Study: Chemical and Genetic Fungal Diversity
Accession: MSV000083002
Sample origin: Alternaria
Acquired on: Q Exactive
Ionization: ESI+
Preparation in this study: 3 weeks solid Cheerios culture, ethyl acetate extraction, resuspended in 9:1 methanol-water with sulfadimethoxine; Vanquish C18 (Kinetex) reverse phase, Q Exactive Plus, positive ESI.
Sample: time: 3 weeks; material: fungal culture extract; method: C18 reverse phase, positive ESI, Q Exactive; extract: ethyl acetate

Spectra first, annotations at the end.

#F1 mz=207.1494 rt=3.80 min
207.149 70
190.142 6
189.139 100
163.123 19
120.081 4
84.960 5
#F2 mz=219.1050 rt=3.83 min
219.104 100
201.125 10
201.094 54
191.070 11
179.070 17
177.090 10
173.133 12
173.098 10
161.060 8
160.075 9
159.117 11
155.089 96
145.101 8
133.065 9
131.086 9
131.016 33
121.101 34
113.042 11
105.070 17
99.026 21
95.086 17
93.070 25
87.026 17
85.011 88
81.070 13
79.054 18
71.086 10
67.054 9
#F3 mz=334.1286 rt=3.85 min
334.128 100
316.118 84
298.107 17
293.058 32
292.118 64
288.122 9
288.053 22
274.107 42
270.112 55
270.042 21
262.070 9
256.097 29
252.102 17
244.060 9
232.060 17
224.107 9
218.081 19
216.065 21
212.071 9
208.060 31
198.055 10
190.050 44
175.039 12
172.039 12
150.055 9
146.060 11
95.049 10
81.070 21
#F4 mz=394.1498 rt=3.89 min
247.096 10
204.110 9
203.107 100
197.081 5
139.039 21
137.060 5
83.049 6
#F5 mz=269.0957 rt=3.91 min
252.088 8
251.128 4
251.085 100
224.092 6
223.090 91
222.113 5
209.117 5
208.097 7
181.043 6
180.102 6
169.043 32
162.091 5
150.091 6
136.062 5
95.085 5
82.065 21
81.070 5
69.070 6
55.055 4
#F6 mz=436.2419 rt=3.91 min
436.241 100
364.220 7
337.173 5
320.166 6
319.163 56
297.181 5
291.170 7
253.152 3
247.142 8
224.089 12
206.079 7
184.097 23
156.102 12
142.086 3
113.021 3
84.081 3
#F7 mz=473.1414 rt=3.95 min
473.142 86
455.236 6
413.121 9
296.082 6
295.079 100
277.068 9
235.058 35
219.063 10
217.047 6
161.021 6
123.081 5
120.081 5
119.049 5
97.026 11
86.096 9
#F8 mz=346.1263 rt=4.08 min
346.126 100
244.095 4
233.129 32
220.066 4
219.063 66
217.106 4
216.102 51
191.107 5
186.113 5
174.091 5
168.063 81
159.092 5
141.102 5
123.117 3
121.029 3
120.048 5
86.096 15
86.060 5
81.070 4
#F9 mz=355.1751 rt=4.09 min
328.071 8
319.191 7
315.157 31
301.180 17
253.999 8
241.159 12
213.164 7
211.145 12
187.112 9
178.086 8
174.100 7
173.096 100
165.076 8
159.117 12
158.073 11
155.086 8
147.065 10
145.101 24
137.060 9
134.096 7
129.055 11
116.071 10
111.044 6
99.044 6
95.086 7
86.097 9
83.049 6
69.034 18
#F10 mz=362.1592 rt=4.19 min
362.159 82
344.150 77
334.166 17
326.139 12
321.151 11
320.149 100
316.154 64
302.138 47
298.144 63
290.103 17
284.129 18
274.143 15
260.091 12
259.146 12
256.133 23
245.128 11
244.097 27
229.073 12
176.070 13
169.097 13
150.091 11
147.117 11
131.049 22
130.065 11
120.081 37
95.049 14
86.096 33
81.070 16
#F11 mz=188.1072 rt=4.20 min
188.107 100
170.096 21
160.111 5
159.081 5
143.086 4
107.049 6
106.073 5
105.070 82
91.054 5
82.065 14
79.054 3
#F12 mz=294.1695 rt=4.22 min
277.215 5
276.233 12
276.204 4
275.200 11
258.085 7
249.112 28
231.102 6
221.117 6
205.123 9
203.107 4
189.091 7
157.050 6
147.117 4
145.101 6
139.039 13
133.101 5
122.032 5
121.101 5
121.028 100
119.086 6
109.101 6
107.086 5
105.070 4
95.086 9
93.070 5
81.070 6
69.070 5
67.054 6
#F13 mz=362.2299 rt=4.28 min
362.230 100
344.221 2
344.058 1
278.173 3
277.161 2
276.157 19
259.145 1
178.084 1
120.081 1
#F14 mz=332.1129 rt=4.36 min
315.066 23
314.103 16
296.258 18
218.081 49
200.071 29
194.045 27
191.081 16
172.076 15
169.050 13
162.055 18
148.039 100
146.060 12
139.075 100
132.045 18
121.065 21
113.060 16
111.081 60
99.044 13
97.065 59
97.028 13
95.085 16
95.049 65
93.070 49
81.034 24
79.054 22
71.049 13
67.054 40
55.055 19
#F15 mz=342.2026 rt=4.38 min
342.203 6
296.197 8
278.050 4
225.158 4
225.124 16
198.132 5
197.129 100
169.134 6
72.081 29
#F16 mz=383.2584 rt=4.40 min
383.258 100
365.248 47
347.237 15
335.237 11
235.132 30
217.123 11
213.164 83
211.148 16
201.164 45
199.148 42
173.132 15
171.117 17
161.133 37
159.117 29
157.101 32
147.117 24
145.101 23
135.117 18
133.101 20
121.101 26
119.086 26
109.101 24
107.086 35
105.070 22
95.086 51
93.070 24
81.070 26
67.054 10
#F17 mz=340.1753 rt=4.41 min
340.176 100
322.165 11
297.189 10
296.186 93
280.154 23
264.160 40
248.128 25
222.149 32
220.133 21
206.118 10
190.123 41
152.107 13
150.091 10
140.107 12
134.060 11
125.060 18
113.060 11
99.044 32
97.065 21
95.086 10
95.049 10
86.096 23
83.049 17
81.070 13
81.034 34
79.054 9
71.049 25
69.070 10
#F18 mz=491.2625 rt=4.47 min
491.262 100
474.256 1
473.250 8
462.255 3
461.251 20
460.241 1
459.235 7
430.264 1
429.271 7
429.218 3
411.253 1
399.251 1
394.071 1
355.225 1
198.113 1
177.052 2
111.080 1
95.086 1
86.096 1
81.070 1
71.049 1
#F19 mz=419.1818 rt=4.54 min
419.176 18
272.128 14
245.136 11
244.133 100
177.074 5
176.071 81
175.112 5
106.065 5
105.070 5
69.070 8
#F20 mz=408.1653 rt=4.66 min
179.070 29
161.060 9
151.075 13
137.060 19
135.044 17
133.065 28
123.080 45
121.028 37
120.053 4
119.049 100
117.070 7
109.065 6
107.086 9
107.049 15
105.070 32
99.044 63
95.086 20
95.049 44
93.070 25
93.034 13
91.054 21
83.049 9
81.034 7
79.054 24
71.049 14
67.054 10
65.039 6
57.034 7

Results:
F1 (207.1494): Ion C12H19N2O+, likely [M+H]+ of C12H18N2O; structure open.
Annotated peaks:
  120.081 = C8H10N+
  163.123 = C10H15N2+
  189.139 = C12H17N2+
  207.149 = C12H19N2O+ (precursor)
F2 (219.1050): Ion formula C10H19O3S+; adduct and structure open.
Annotated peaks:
  67.054 = C5H7+
  71.086 = C5H11+
  79.054 = C6H7+
  81.070 = C6H9+
  85.011 = C4H5S+
  87.026 = C4H7S+
  93.070 = C7H9+
  95.086 = C7H11+
  99.026 = C5H7S+
  105.070 = C8H9+
  113.042 = C6H9S+
  131.016 = C5H7O2S+
  131.086 = C10H11+
  133.065 = C9H9O+
  155.089 = C9H15S+
  201.094 = C10H17O2S+
  219.104 = C10H19O3S+ (precursor)
F3 (334.1286): Ion C17H20NO6+, likely [M+H]+ of C17H19NO6; structure open.
Annotated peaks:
  81.070 = C6H9+
  95.049 = C6H7O+
  146.060 = C9H8NO+
  150.055 = C8H8NO2+
  172.039 = C10H6NO2+
  175.039 = C10H7O3+
  190.050 = C10H8NO3+
  198.055 = C12H8NO2+
  208.060 = C10H10NO4+
  212.071 = C13H10NO2+
  216.065 = C12H10NO3+
  218.081 = C12H12NO3+
  224.107 = C15H14NO+
  232.060 = C12H10NO4+
  244.060 = C13H10NO4+
  252.102 = C16H14NO2+
  256.097 = C15H14NO3+
  262.070 = C13H12NO5+
  270.112 = C16H16NO3+
  274.107 = C15H16NO4+
  292.118 = C15H18NO5+
  298.107 = C17H16NO4+
  316.118 = C17H18NO5+
  334.128 = C17H20NO6+ (precursor)
F4 (394.1498): Best ion formula, uncertain: C19H24NO8+.
Annotated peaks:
  83.049 = C5H7O+
  137.060 = C8H9O2+
  139.039 = C7H7O3+
  197.081 = C10H13O4+
  203.107 = C13H15O2+
  247.096 = C14H15O4+
F5 (269.0957): Ion C12H17N2O3S+, likely [M+H]+ of C12H16N2O3S; structure open.
Annotated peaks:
  55.055 = C4H7+
  69.070 = C5H9+
  81.070 = C6H9+
  82.065 = C5H8N+
  95.085 = C7H11+
  150.091 = C9H12NO+
  162.091 = C10H12NO+
  169.043 = C7H9N2OS+
  180.102 = C10H14NO2+
  181.043 = C8H9N2OS+
  208.097 = C11H14NO3+
  209.117 = C12H17O3+
  222.113 = C12H16NO3+
  223.090 = C11H15N2OS+
  251.085 = C12H15N2O2S+
F6 (436.2419): Ion C20H35N3NaO6+, likely [M+Na]+ of C20H35N3O6; structure open.
Annotated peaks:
  84.081 = C5H10N+
  113.021 = C3H6NaO3+
  142.086 = C7H12NO2+
  156.102 = C8H14NO2+
  184.097 = C9H14NO3+
  206.079 = C9H13NNaO3+
  224.089 = C9H15NNaO4+
  247.142 = C12H20N2NaO2+
  253.152 = C11H22N2NaO3+
  291.170 = C16H23N2O3+
  297.181 = C15H25N2O4+
  319.163 = C15H24N2NaO4+
  337.173 = C15H26N2NaO5+
  364.220 = C17H31N3NaO4+
  436.241 = C20H35N3NaO6+ (precursor)
F7 (473.1414): Ion C22H26NaO10+, likely [M+Na]+ of C22H26O10; structure open.
Annotated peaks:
  97.026 = C3H6NaO2+
  119.049 = C8H7O+
  123.081 = C8H11O+
  161.021 = C7H6NaO3+
  217.047 = C10H10NaO4+
  219.063 = C10H12NaO4+
  235.058 = C10H12NaO5+
  277.068 = C12H14NaO6+
  295.079 = C12H16NaO7+
  413.121 = C20H22NaO8+
  473.142 = C22H26NaO10+ (precursor)
F8 (346.1263): Ion C16H21NNaO6+, likely [M+Na]+ of C16H21NO6; structure open.
Annotated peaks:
  81.070 = C6H9+
  86.060 = C4H8NO+
  86.096 = C5H12N+
  121.029 = C7H5O2+
  123.117 = C9H15+
  168.063 = C6H11NNaO3+
  174.091 = C11H12NO+
  186.113 = C9H16NO3+
  191.107 = C12H15O2+
  216.102 = C13H14NO2+
  219.063 = C10H12NaO4+
  244.095 = C12H15NNaO3+
  346.126 = C16H21NNaO6+ (precursor)
F9 (355.1751): Ion C18H27O7+, likely [M+H]+ of C18H26O7; structure open.
Annotated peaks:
  69.034 = C4H5O+
  83.049 = C5H7O+
  95.086 = C7H11+
  99.044 = C5H7O2+
  111.044 = C6H7O2+
  129.055 = C6H9O3+
  137.060 = C8H9O2+
  145.101 = C11H13+
  147.065 = C6H11O4+
  155.086 = C12H11+
  158.073 = C11H10O+•
  159.117 = C12H15+
  165.076 = C6H13O5+
  173.096 = C12H13O+
  187.112 = C13H15O+
  213.164 = C16H21+
  241.159 = C17H21O+
F10 (362.1592): Ion C19H24NO6+, likely [M+H]+ of C19H23NO6; structure open.
Annotated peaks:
  81.070 = C6H9+
  86.096 = C5H12N+
  95.049 = C6H7O+
  120.081 = C8H10N+
  130.065 = C9H8N+
  131.049 = C9H7O+
  147.117 = C11H15+
  150.091 = C9H12NO+
  176.070 = C10H10NO2+
  229.073 = C13H11NO3+•
  244.097 = C14H14NO3+
  256.133 = C16H18NO2+
  260.091 = C14H14NO4+
  274.143 = C16H20NO3+
  284.129 = C17H18NO3+
  290.103 = C15H16NO5+
  298.144 = C18H20NO3+
  302.138 = C17H20NO4+
  316.154 = C18H22NO4+
  320.149 = C17H22NO5+
  326.139 = C19H20NO4+
  334.166 = C18H24NO5+
  344.150 = C19H22NO5+
  362.159 = C19H24NO6+ (precursor)
F11 (188.1072): Ion formula C12H14NO+; adduct and structure open.
Chance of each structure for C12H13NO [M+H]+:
  4-oxo-5-phenylhexanenitrile, CC(C(=O)CCC#N)c1ccccc1: 0.16
  something else: 0.84
Annotated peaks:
  79.054 = C6H7+
  82.065 = C5H8N+
  91.054 = C7H7+
  105.070 = C8H9+
  107.049 = C7H7O+
  143.086 = C11H11+
  159.081 = C11H11O+
  160.111 = C11H14N+
  170.096 = C12H12N+
  188.107 = C12H14NO+ (precursor)
F12 (294.1695): Ion formula C16H24NO4+; adduct and structure open.
Annotated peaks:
  67.054 = C5H7+
  69.070 = C5H9+
  81.070 = C6H9+
  93.070 = C7H9+
  95.086 = C7H11+
  105.070 = C8H9+
  107.086 = C8H11+
  109.101 = C8H13+
  119.086 = C9H11+
  121.028 = C7H5O2+
  133.101 = C10H13+
  139.039 = C7H7O3+
  145.101 = C11H13+
  147.117 = C11H15+
  157.050 = C7H9O4+
  189.091 = C12H13O2+
  203.107 = C13H15O2+
  205.123 = C13H17O2+
  221.117 = C13H17O3+
  231.102 = C14H15O3+
  249.112 = C14H17O4+
F13 (362.2299): Ion C19H33NNaO4+, likely [M+Na]+ of C19H33NO4; structure open.
Annotated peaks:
  120.081 = C8H10N+
  178.084 = C8H13NNaO2+
  276.157 = C14H23NNaO3+
  278.173 = C14H25NNaO3+
  344.221 = C19H31NNaO3+
  362.230 = C19H33NNaO4+ (precursor)
F14 (332.1129): Ion formula C17H18NO6+; adduct and structure open.
Annotated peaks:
  55.055 = C4H7+
  67.054 = C5H7+
  71.049 = C4H7O+
  79.054 = C6H7+
  81.034 = C5H5O+
  93.070 = C7H9+
  95.049 = C6H7O+
  95.085 = C7H11+
  97.028 = C5H5O2+
  97.065 = C6H9O+
  99.044 = C5H7O2+
  111.081 = C7H11O+
  113.060 = C6H9O2+
  121.065 = C8H9O+
  132.045 = C8H6NO+
  139.075 = C8H11O2+
  146.060 = C9H8NO+
  148.039 = C8H6NO2+
  162.055 = C9H8NO2+
  169.050 = C8H9O4+
  172.076 = C11H10NO+
  194.045 = C9H8NO4+
  200.071 = C12H10NO2+
  218.081 = C12H12NO3+
  314.103 = C17H16NO5+
F15 (342.2026): Ion C16H28N3O5+, likely [M+H]+ of C16H27N3O5; structure open.
Annotated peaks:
  72.081 = C4H10N+
  169.134 = C9H17N2O+
  197.129 = C10H17N2O2+
  225.124 = C11H17N2O3+
  296.197 = C15H26N3O3+
  342.203 = C16H28N3O5+ (precursor)
F16 (383.2584): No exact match. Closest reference: 9-acetyl-17-hydroxy-10,14-dimethyl-20-oxahexacyclo[11.9.0.0<2,10>.0<4,9>.0<14, 19>.0<19,21>]docosane, CC(=O)C12CCCCC1CC1C3CC4OC45CC(O)CCC5(C)C3CCC12C ([M+H]+ 387.2894), shifted by -4.0313 (-H4). Ion C25H35O3+, neutral C25H34O3. The link is tentative.
Annotated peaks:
  67.054 = C5H7+
  81.070 = C6H9+
  93.070 = C7H9+
  95.086 = C7H11+
  105.070 = C8H9+
  107.086 = C8H11+
  109.101 = C8H13+
  119.086 = C9H11+
  133.101 = C10H13+
  135.117 = C10H15+
  145.101 = C11H13+
  147.117 = C11H15+
  157.101 = C12H13+
  159.117 = C12H15+
  161.133 = C12H17+
  171.117 = C13H15+
  173.132 = C13H17+
  199.148 = C15H19+
  201.164 = C15H21+
  211.148 = C16H19+
  213.164 = C16H21+
  347.237 = C25H31O+
  365.248 = C25H33O2+
  383.258 = C25H35O3+ (precursor)
F17 (340.1753): Ion formula C17H26NO6+; adduct and structure open.
Annotated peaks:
  69.070 = C5H9+
  71.049 = C4H7O+
  79.054 = C6H7+
  81.034 = C5H5O+
  81.070 = C6H9+
  83.049 = C5H7O+
  86.096 = C5H12N+
  95.049 = C6H7O+
  95.086 = C7H11+
  97.065 = C6H9O+
  99.044 = C5H7O2+
  113.060 = C6H9O2+
  125.060 = C7H9O2+
  134.060 = C8H8NO+
  140.107 = C8H14NO+
  150.091 = C9H12NO+
  152.107 = C9H14NO+
  190.123 = C12H16NO+
  206.118 = C12H16NO2+
  220.133 = C13H18NO2+
  222.149 = C13H20NO2+
  248.128 = C14H18NO3+
  264.160 = C15H22NO3+
  280.154 = C15H22NO4+
  296.186 = C16H26NO4+
  322.165 = C17H24NO5+
  340.176 = C17H26NO6+ (precursor)
F18 (491.2625): Ion C25H40NaO8+, likely [M+Na]+ of C25H40O8; structure open.
Annotated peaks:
  71.049 = C4H7O+
  81.070 = C6H9+
  95.086 = C7H11+
  111.080 = C7H11O+
  177.052 = C8H10NaO3+
  355.225 = C21H32NaO3+
  399.251 = C23H36NaO4+
  459.235 = C24H36NaO7+
  461.251 = C24H38NaO7+
  473.250 = C25H38NaO7+
  491.262 = C25H40NaO8+ (precursor)
F19 (419.1818): Ion C21H27N2O7+, likely [M+H]+ of C21H26N2O7; structure open.
Annotated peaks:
  69.070 = C5H9+
  105.070 = C8H9+
  106.065 = C7H8N+
  175.112 = C12H15O+
  176.071 = C10H10NO2+
  244.133 = C15H18NO2+
  272.128 = C16H18NO3+
F20 (408.1653): Ion C20H26NO8+, likely [M+NH4]+ of C20H22O8; structure open.
Annotated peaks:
  57.034 = C3H5O+
  65.039 = C5H5+
  67.054 = C5H7+
  71.049 = C4H7O+
  79.054 = C6H7+
  81.034 = C5H5O+
  83.049 = C5H7O+
  91.054 = C7H7+
  93.034 = C6H5O+
  93.070 = C7H9+
  95.049 = C6H7O+
  95.086 = C7H11+
  99.044 = C5H7O2+
  105.070 = C8H9+
  107.049 = C7H7O+
  107.086 = C8H11+
  109.065 = C7H9O+
  117.070 = C9H9+
  119.049 = C8H7O+
  121.028 = C7H5O2+
  123.080 = C8H11O+
  133.065 = C9H9O+
  135.044 = C8H7O2+
  137.060 = C8H9O2+
  151.075 = C9H11O2+
  161.060 = C10H9O2+
  179.070 = C10H11O3+
